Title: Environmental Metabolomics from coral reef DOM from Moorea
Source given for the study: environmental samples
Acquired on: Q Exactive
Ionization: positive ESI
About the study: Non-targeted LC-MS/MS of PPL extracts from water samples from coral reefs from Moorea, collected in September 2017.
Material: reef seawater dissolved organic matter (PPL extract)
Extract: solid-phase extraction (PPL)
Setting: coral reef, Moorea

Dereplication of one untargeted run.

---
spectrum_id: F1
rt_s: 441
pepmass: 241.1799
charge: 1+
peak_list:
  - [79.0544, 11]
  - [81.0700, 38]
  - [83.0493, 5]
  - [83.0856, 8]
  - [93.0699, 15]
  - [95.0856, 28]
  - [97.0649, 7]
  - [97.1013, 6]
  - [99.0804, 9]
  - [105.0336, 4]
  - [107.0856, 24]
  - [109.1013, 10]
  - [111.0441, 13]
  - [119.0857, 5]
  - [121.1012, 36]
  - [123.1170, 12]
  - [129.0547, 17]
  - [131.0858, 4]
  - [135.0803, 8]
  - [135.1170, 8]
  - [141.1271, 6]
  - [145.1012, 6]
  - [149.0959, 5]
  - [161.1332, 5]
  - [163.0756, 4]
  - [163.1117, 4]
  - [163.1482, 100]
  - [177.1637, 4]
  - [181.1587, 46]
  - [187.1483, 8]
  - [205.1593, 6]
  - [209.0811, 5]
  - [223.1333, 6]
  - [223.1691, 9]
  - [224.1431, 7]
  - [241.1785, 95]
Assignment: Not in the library, but it fragments like FA 12:1;O offset by +26.0157 = +C2H2. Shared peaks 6, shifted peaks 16. That gives C14H24O3 ([M+H]+). The formula is firmer than the structure.

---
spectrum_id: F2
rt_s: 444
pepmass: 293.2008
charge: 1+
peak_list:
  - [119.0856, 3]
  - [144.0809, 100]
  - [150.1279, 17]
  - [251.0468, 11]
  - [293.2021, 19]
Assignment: Peaks explained: 150.1279 C10H16N+, 144.0809 C10H10N+. Ion C20H25N2+, likely [M+H]+ of C20H24N2; structure open. Confidence 0.95.

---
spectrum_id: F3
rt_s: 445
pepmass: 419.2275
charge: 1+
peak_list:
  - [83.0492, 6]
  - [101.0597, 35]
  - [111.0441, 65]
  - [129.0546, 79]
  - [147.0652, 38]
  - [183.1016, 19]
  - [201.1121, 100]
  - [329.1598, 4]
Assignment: Formula C20H34O9, ion [M+H]+. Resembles (AA-BD)2 linear (O=C(O)CCCCC(=O)OCCCCOC(=O)CCCCC(=O)OCCCCO) but not peak for peak; possibly an isomer.

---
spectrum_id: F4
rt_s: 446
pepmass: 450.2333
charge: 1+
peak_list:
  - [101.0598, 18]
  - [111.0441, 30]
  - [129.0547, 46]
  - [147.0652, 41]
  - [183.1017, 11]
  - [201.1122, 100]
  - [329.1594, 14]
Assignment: Ion C20H36NO10+, likely [M+NH4]+ of C20H32O10; structure open. Confidence 0.97.

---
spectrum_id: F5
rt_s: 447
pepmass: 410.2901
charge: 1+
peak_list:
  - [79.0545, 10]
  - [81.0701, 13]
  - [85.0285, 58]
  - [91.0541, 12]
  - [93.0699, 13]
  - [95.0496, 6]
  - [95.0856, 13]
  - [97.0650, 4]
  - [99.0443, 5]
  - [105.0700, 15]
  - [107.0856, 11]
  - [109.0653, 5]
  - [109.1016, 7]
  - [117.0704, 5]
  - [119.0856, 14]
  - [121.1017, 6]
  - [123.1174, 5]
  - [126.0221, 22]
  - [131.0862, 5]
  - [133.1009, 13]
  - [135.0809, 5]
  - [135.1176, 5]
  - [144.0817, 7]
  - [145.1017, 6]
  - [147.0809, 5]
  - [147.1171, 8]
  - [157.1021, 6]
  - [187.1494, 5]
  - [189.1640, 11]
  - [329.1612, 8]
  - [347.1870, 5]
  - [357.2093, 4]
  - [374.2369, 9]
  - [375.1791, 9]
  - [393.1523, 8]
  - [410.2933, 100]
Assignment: [M+H]+ of CAR 16:3;O, C23H39NO5 (rule-based lipid annotation).

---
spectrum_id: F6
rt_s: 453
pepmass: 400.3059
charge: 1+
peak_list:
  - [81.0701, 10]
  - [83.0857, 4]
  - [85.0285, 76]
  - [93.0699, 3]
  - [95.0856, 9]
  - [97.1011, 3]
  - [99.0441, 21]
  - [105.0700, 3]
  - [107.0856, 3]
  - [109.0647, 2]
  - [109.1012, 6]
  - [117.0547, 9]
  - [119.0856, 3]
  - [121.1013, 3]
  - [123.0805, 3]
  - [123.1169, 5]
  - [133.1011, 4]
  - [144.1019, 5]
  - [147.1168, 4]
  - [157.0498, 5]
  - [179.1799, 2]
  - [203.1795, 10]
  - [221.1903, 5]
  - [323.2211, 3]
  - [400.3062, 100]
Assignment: Main product ions: 203.1795 C15H23+, 99.0441 C5H7O2+, 85.0285 C4H5O2+. Fragments are those of a acylcarnitine. Mass fits CAR 15:1;O, C22H41NO5, as [M+H]+.

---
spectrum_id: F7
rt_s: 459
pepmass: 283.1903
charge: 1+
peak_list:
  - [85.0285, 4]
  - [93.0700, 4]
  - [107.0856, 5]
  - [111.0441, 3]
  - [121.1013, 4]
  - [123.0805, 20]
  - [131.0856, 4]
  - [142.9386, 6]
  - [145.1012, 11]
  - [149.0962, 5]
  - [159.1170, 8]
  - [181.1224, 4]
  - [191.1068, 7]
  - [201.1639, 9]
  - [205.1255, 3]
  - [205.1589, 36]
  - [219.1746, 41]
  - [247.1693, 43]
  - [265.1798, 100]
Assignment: Fragment formulas: 265.1798 C16H25O3+, 247.1693 C16H23O2+, 219.1746 C15H23O+, 205.1589 C14H21O+, 145.1012 C11H13+, 123.0805 C8H11O+. Ion C16H27O4+, likely [M+H]+ of C16H26O4; structure open. Confidence 0.98.

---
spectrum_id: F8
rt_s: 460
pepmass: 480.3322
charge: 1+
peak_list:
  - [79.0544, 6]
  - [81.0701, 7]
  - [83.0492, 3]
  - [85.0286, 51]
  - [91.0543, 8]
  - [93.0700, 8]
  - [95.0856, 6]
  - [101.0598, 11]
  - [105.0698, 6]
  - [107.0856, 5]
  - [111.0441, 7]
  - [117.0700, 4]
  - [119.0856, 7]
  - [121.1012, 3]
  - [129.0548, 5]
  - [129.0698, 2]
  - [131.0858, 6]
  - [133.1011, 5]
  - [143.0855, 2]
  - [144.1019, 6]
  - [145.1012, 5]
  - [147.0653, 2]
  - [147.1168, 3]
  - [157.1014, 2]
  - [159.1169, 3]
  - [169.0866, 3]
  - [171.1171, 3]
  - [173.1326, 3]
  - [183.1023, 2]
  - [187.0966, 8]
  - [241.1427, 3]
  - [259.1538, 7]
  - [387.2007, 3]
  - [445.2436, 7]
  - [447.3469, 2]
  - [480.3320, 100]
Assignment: Assigned ions: 101.0598 C5H9O2+, 93.0700 C7H9+, 85.0286 C4H5O2+. Lipid: CAR 20:4;O2 (C27H45NO6, [M+H]+).

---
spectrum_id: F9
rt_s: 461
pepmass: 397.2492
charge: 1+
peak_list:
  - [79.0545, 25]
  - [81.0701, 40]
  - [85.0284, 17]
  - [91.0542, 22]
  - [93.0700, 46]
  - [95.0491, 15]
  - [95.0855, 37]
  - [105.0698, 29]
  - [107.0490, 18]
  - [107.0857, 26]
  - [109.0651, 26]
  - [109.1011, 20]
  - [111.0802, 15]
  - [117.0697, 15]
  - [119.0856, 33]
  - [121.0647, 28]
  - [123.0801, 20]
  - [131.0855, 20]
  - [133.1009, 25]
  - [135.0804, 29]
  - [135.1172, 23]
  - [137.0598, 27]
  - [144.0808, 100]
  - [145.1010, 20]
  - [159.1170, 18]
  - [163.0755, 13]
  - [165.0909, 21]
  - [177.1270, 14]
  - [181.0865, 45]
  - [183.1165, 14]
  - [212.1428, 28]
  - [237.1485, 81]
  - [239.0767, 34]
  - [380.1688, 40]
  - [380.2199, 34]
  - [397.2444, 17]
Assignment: Best formula C24H32N2O3 as [M+H]+; not identified further.

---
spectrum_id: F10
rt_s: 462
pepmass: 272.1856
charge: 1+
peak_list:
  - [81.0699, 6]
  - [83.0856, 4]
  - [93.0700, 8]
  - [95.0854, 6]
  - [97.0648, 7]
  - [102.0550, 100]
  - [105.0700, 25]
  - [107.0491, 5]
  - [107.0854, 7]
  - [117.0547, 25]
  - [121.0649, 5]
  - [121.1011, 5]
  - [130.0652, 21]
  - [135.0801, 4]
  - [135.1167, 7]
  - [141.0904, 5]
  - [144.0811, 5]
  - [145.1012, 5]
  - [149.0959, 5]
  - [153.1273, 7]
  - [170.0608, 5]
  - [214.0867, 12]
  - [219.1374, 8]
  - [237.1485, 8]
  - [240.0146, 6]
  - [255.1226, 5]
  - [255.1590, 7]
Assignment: Peaks explained: 117.0547 C5H9O3+, 102.0550 C4H8NO2+. Ion formula C14H26NO4+; adduct and structure open. Confidence 0.99.

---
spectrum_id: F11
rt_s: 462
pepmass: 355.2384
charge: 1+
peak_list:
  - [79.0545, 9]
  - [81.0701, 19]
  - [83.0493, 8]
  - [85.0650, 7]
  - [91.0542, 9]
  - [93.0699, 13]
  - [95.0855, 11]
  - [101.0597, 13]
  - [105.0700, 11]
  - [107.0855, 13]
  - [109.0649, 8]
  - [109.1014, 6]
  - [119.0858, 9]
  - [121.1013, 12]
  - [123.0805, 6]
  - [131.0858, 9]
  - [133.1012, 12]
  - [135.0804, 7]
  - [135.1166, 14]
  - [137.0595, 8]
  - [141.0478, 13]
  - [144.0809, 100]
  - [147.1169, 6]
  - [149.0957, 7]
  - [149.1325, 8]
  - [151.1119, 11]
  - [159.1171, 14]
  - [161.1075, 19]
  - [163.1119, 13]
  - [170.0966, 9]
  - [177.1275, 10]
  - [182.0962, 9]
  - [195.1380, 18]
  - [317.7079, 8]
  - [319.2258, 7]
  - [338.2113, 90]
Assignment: Fragment formulas: 338.2113 C22H28NO2+, 195.1380 C12H19O2+, 161.1075 C10H13N2+, 159.1171 C12H15+, 144.0809 C10H10N+, 81.0701 C6H9+. Ion formula C22H31N2O2+; adduct and structure open. Confidence 0.91.

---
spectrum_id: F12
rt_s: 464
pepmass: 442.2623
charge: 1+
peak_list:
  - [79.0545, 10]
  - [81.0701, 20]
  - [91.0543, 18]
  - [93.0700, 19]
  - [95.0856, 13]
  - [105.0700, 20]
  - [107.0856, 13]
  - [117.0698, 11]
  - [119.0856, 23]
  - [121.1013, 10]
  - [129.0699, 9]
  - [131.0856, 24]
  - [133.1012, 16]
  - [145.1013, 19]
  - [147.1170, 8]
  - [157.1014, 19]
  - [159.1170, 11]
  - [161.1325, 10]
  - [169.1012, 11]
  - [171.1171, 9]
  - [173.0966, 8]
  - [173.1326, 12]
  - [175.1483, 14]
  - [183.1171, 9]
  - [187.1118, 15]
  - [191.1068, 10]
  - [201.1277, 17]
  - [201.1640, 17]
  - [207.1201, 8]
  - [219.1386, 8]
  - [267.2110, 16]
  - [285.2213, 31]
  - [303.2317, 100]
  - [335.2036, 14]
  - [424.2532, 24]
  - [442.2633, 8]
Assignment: Assigned ions: 424.2532 C23H38NO4S+, 303.2317 C20H31O2+, 285.2213 C20H29O+, 131.0856 C10H11+. Tentative composition C23H40NO5S+. Confidence 0.82.
